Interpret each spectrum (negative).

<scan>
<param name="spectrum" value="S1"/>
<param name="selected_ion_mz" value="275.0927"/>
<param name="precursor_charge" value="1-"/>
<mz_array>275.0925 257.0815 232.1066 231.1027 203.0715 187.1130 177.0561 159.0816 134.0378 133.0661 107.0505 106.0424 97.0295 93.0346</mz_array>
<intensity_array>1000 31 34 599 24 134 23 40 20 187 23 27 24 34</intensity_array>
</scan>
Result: C15H15O5-; most likely C15H16O5 as [M-H]-. No structure assigned. (p = 1.00). CE 27.5.
Structure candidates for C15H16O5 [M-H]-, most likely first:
O=C(O)CCc1cc2c(c(=O)o1)C=C1CCCCC1O2 29%
not listed 71%
Peak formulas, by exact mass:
93.0346 = C6H5O- loss of C9H10O4
97.0295 = C5H5O2- loss of C10H10O3
133.0661 = C9H9O- loss of C6H6O4
159.0816 = C11H11O- loss of C4H4O4
187.1130 = C13H15O- loss of C2O4
203.0715 = C12H11O3- loss of C3H4O2
231.1027 = C14H15O3- loss of CO2
275.0925 = precursor

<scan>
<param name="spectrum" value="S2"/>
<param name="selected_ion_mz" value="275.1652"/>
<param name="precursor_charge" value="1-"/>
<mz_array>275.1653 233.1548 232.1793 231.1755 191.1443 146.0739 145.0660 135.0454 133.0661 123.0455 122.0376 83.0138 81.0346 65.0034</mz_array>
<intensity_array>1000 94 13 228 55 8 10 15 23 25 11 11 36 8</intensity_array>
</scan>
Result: C17H23O3-; most likely C17H24O3 as [M-H]-. No structure assigned. (p = 0.99). CE 27.5.
Structure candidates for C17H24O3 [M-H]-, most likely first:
CC(=O)CCCCCCCC=Cc1cc(O)cc(O)c1 (in silico) 6%
5-[4-[(Z)-hex-1-enyl]oxan-4-yl]benzene-1,3-diol, CCCCC=CC1(c2cc(O)cc(O)c2)CCOCC1 6%
CCCCCCCC=CC(=O)Cc1cc(O)cc(O)c1 (in silico) 5%
not listed 83%
Peak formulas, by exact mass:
81.0346 = C5H5O- loss of C12H18O2
83.0138 = C4H3O2- loss of C13H20O
123.0455 = C7H7O2- loss of C10H16O
133.0661 = C9H9O- loss of C8H14O2
135.0454 = C8H7O2- loss of C9H16O
145.0660 = C10H9O- loss of C7H14O2
191.1443 = C13H19O- loss of C4H4O2
231.1755 = C16H23O- loss of CO2
233.1548 = C15H21O2- loss of C2H2O
275.1653 = precursor

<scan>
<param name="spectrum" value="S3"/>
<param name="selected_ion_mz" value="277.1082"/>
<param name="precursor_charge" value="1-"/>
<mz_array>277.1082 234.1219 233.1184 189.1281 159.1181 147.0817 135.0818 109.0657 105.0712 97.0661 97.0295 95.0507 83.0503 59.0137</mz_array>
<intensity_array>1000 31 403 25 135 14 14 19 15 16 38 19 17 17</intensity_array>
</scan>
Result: C15H17O5-; most likely C15H18O5 as [M-H]-. No structure assigned. (p = 0.98). CE 27.5.
Peak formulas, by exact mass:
59.0137 = C2H3O2-
83.0503 = C5H7O- loss of C10H10O4
95.0507 = C6H7O- loss of C9H10O4
97.0295 = C5H5O2- loss of C10H12O3
109.0657 = C7H9O- loss of C8H8O4
159.1181 = C12H15- loss of C3H2O5
189.1281 = C13H17O- loss of C2O4
233.1184 = C14H17O3- loss of CO2
277.1082 = precursor

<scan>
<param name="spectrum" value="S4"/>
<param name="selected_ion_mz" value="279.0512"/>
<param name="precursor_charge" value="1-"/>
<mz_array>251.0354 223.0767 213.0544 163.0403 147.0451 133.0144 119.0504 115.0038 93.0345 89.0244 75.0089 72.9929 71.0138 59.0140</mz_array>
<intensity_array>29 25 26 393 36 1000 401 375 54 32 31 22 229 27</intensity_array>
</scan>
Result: Ion formula C13H11O7-; adduct and structure open. Likely class: Cinnamic acids and derivatives. (p = 1.00). CE 27.5.
Peak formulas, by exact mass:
71.0138 = C3H3O2-
93.0345 = C6H5O- loss of C7H6O6
115.0038 = C4H3O4- loss of C9H8O3
119.0504 = C8H7O- loss of C5H4O6
133.0144 = C4H5O5- loss of C9H6O2
163.0403 = C9H7O3- loss of C4H4O4

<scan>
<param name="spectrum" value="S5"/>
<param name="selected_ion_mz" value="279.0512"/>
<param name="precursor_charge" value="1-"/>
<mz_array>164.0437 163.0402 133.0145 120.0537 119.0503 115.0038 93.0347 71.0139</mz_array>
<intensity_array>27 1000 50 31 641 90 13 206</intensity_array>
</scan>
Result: C13H11O7-; most likely C13H12O7 as [M-H]-. No structure assigned. Likely class: Cinnamic acids and derivatives. (p = 1.00). CE 27.5.
Structure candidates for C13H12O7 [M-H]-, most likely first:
2-(p-coumaroyl)malic acid, O=C(O)CC(OC(=O)C=Cc1ccc(O)cc1)C(=O)O 45%
not listed 55%
Peak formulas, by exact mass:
71.0139 = C3H3O2-
115.0038 = C4H3O4- loss of C9H8O3
119.0503 = C8H7O- loss of C5H4O6
133.0145 = C4H5O5- loss of C9H6O2
163.0402 = C9H7O3- loss of C4H4O4

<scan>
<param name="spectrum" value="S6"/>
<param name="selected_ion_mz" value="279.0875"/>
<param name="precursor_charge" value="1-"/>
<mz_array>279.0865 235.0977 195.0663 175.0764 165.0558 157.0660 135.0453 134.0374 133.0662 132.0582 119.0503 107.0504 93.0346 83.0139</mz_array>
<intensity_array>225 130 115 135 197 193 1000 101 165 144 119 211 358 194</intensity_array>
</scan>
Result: Ion formula C14H15O6-; adduct and structure open. (p = 1.00). CE 27.5.
Peak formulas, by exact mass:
83.0139 = C4H3O2- loss of C10H12O4
93.0346 = C6H5O- loss of C8H10O5
107.0504 = C7H7O- loss of C7H8O5
119.0503 = C8H7O- loss of C6H8O5
132.0582 = C9H8O-•
133.0662 = C9H9O- loss of C5H6O5
134.0374 = C8H6O2-•
135.0453 = C8H7O2- loss of C6H8O4
157.0660 = C11H9O- loss of C3H6O5
165.0558 = C9H9O3- loss of C5H6O3
175.0764 = C11H11O2- loss of C3H4O4
195.0663 = C10H11O4- loss of C4H4O2
235.0977 = C13H15O4- loss of CO2
279.0865 = precursor

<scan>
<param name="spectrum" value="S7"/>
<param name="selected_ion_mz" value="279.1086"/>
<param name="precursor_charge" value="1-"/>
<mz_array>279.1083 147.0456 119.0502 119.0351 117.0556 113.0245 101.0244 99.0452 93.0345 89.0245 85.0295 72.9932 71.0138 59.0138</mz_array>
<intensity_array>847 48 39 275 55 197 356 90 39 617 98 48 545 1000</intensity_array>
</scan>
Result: C11H19O8-; most likely C11H20O8 as [M-H]-. No structure assigned. (p = 0.98). CE 27.5.
Peak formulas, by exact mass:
59.0138 = C2H3O2-
71.0138 = C3H3O2-
72.9932 = C2HO3-
85.0295 = C4H5O2- loss of C7H14O6
89.0245 = C3H5O3- loss of C8H14O5
99.0452 = C5H7O2- loss of C6H12O6
101.0244 = C4H5O3- loss of C7H14O5
113.0245 = C5H5O3- loss of C6H14O5
117.0556 = C5H9O3- loss of C6H10O5
119.0351 = C4H7O4- loss of C7H12O4
147.0456 = C9H7O2- loss of C2H12O6
279.1083 = precursor

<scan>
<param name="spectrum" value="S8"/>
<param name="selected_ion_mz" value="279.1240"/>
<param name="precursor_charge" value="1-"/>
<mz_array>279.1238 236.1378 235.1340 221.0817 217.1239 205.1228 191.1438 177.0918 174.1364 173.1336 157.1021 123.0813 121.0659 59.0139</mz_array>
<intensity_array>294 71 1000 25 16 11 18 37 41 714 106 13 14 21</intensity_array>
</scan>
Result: C15H19O5-; most likely C15H20O5 as [M-H]-. No structure assigned. Likely class: Prenol lipids. (p = 0.97). CE 27.5.
Structure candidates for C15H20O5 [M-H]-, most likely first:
Koningic acid, CC(C)C1CCC2(CO2)C2C(=O)OCC(C(=O)O)=CC12 23%
C=C1C(=O)OC2C1CCC(C)C1(CCC(=O)O1)C2(C)O 5%
not listed 72%
Peak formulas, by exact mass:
157.1021 = C12H13- loss of C3H6O5
173.1336 = C13H17- loss of C2H2O5
235.1340 = C14H19O3- loss of CO2
279.1238 = precursor

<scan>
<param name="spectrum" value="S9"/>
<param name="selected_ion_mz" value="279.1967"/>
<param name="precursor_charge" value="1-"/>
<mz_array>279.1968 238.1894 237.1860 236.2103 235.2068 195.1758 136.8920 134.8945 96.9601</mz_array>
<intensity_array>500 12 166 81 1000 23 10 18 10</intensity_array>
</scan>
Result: C17H27O3-; most likely C17H28O3 as [M-H]-. No structure assigned. (p = 1.00). CE 27.5.
Peak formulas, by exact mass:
235.2068 = C16H27O- loss of CO2
237.1860 = C15H25O2- loss of C2H2O
279.1968 = precursor

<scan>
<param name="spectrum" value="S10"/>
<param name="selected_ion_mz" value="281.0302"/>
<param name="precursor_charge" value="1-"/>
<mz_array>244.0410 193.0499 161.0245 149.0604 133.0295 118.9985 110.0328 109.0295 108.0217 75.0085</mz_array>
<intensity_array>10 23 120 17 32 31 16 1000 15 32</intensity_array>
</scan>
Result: C12H9O8-; most likely C12H10O8 as [M-H]-. No structure assigned. (p = 0.97). CE 27.5.
Peak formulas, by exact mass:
109.0295 = C6H5O2- loss of C6H4O6
161.0245 = C9H5O3- loss of C3H4O5

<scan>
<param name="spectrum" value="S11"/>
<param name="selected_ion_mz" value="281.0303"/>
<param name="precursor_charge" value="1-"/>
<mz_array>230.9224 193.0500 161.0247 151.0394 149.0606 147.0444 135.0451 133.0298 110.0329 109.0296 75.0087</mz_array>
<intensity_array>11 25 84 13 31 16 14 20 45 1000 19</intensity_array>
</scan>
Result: C12H9O8-; most likely C12H10O8 as [M-H]-. No structure assigned. (p = 0.97). CE 27.5.
Peak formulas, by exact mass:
109.0296 = C6H5O2- loss of C6H4O6
161.0247 = C9H5O3- loss of C3H4O5

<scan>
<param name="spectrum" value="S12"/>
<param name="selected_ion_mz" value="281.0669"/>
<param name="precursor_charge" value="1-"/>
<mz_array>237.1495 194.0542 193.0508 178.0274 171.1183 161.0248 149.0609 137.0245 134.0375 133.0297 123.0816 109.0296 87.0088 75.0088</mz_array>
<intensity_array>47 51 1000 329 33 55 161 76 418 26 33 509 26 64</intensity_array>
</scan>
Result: C13H13O7-; most likely C13H14O7 as [M-H]-. No structure assigned. Likely class: Cinnamic acids and derivatives. (p = 0.95). CE 27.5.
Peak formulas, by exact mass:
75.0088 = C2H3O3-
109.0296 = C6H5O2- loss of C7H8O5
134.0375 = C8H6O2-•
137.0245 = C7H5O3- loss of C6H8O4
149.0609 = C9H9O2- loss of C4H4O5
161.0248 = C9H5O3- loss of C4H8O4
178.0274 = C9H6O4-•
193.0508 = C10H9O4- loss of C3H4O3

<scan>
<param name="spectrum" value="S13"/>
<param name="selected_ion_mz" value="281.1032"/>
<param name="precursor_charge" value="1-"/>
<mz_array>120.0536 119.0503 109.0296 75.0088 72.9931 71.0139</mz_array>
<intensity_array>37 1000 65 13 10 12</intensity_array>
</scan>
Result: C14H17O6-; most likely C14H18O6 as [M-H]-. No structure assigned. (p = 0.93). CE 27.5.
Peak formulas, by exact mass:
109.0296 = C6H5O2- loss of C8H12O4
119.0503 = C8H7O- loss of C6H10O5

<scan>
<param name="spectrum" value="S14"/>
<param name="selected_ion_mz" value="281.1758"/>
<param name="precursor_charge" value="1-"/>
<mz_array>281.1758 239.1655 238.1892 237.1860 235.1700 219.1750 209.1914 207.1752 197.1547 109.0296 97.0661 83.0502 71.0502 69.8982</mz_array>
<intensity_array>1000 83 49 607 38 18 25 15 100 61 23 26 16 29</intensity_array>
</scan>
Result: Ion formula C16H25O4-; adduct and structure open. (p = 1.00). CE 27.5.
Peak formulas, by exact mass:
83.0502 = C5H7O- loss of C11H18O3
109.0296 = C6H5O2- loss of C10H20O2
197.1547 = C12H21O2- loss of C4H4O2
209.1914 = C14H25O- loss of C2O3
237.1860 = C15H25O2- loss of CO2
239.1655 = C14H23O3- loss of C2H2O
281.1758 = precursor

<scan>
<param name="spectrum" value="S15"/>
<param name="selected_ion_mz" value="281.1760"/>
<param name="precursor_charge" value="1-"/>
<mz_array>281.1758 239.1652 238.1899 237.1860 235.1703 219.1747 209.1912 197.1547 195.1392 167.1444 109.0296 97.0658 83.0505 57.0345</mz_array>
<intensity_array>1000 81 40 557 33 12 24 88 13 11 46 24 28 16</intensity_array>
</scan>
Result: Ion formula C16H25O4-; adduct and structure open. (p = 1.00). CE 27.5.
Peak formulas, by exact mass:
83.0505 = C5H7O- loss of C11H18O3
97.0658 = C6H9O- loss of C10H16O3
109.0296 = C6H5O2- loss of C10H20O2
197.1547 = C12H21O2- loss of C4H4O2
209.1912 = C14H25O- loss of C2O3
235.1703 = C15H23O2- loss of CH2O2
237.1860 = C15H25O2- loss of CO2
239.1652 = C14H23O3- loss of C2H2O
281.1758 = precursor

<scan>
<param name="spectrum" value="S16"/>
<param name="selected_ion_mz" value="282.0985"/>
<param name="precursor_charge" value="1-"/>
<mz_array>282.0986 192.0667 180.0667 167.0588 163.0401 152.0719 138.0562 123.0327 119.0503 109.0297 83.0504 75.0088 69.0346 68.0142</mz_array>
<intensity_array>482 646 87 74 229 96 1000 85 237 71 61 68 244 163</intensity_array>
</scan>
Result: C13H16NO6-; most likely C13H17NO6 as [M-H]-. No structure assigned. (p = 0.82). CE 27.5.
Peak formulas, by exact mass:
68.0142 = C3H2NO-
69.0346 = C4H5O-
75.0088 = C2H3O3-
83.0504 = C5H7O- loss of C8H9NO5
109.0297 = C6H5O2- loss of C7H11NO4
119.0503 = C8H7O- loss of C5H9NO5
138.0562 = C7H8NO2- loss of C6H8O4
152.0719 = C8H10NO2- loss of C5H6O4
163.0401 = C9H7O3- loss of C4H9NO3
180.0667 = C9H10NO3- loss of C4H6O3
192.0667 = C10H10NO3- loss of C3H6O3
282.0986 = precursor

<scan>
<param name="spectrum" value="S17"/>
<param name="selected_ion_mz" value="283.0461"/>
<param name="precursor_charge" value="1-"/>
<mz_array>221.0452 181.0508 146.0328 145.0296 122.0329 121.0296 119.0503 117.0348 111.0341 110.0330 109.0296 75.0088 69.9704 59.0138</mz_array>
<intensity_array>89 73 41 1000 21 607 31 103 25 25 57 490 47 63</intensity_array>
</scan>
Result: C12H11O8-; most likely C12H12O8 as [M-H]-. No structure assigned. (p = 0.97). CE 27.5.
Peak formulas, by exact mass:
59.0138 = C2H3O2-
75.0088 = C2H3O3-
109.0296 = C6H5O2- loss of C6H6O6
117.0348 = C8H5O- loss of C4H6O7
121.0296 = C7H5O2- loss of C5H6O6
145.0296 = C9H5O2- loss of C3H6O6
181.0508 = C9H9O4- loss of C3H2O4

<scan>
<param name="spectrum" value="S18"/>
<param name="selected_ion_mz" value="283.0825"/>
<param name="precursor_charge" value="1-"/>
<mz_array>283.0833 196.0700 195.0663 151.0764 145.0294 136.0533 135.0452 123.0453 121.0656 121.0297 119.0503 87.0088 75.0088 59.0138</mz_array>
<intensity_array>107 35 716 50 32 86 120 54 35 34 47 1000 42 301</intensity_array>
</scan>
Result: Ion formula C13H15O7-; adduct and structure open. (p = 1.00). CE 27.5.
Peak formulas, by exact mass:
59.0138 = C2H3O2-
75.0088 = C2H3O3-
87.0088 = C3H3O3- loss of C10H12O4
119.0503 = C8H7O- loss of C5H8O6
123.0453 = C7H7O2- loss of C6H8O5
135.0452 = C8H7O2- loss of C5H8O5
151.0764 = C9H11O2- loss of C4H4O5
195.0663 = C10H11O4- loss of C3H4O3
283.0833 = precursor

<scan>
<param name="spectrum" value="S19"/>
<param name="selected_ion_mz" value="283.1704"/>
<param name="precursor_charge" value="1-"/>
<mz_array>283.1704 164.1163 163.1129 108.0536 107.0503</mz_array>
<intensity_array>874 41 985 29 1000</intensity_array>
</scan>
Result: C19H23O2-; most likely C19H24O2 as [M-H]-. No structure assigned. (p = 0.99). CE 27.5.
Structure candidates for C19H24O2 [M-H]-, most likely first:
Cc1ccc(O)c(Cc2cc(C)cc(C(C)(C)C)c2O)c1 47%
not listed 53%
Peak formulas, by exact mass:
107.0503 = C7H7O- loss of C12H16O
163.1129 = C11H15O- loss of C8H8O
283.1704 = precursor

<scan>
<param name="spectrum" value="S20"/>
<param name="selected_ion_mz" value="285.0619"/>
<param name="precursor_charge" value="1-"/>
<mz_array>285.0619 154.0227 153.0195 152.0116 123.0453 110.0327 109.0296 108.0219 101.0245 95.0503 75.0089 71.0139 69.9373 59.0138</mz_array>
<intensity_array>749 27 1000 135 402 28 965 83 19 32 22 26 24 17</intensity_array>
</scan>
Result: C12H13O8-; most likely C12H14O8 as [M-H]-. No structure assigned. (p = 0.96). CE 27.5.
Structure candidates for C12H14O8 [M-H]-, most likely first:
O=C(O)c1ccc(OC2OCC(O)C(O)C2O)c(O)c1 (in silico) 14%
O=C(O)c1ccc(O)c(OC2OCC(O)C(O)C2O)c1 10%
Dihydrobenzoic acid pentose, O=C(OC1OCC(O)C(O)C1O)c1ccc(O)c(O)c1 8%
not listed 68%
Peak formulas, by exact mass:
109.0296 = C6H5O2- loss of C6H8O6
123.0453 = C7H7O2- loss of C5H6O6
152.0116 = C7H4O4-•
153.0195 = C7H5O4- loss of C5H8O4
285.0619 = precursor

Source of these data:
Study organism: Nephrolepis auriculata
Acquired on: Q Exactive
Study: Reference metabolome of Nephrolepis auriculata, several tissues, redundant spectra removed
